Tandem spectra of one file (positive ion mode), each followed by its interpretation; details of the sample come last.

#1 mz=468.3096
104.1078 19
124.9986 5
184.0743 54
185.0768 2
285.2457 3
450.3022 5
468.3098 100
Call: LPC 14:0, C22H46NO7P, [M+H]+; lysophosphatidylcholine by its class-specific fragments. RT 6.4 min.

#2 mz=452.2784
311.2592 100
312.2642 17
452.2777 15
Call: lysophosphatidylethanolamine; LPE 16:1; C21H42NO7P; [M+H]+. RT 6.4 min.

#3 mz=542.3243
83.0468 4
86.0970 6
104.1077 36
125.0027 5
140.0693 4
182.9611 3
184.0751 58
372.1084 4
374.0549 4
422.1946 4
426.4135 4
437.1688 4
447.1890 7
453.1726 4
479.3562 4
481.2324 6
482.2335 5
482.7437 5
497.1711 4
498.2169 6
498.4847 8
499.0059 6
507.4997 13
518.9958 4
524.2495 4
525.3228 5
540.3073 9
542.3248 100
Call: Peaks explained: 104.1077 C5H14NO+, 86.0970 C5H12N+. Fragments are those of a lysophosphatidylcholine. Mass fits LPC 20:5, C28H48NO7P, as [M+H]+. RT 6.6 min.

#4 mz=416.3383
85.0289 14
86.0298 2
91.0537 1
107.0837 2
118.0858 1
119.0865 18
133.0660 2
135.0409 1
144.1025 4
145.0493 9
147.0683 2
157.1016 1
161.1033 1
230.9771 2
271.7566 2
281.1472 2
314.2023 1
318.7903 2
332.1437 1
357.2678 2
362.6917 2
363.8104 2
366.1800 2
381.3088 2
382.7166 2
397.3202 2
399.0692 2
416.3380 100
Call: Peaks explained: 119.0865 C9H11+, 85.0289 C4H5O2+. Lipid: CAR 16:0;O (C23H45NO5, [M+H]+). RT 6.7 min.

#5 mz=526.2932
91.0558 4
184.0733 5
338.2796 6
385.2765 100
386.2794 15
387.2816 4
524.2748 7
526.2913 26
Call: Level 3: LPE 22:6 | C27H44NO7P | [M+H]+. RT 6.8 min.

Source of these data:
Organism: Mus musculus
MS platform: maXis
Treatment: control with PIC
Material: fetal intestine
Study: CalTech murine model autism study
Tags: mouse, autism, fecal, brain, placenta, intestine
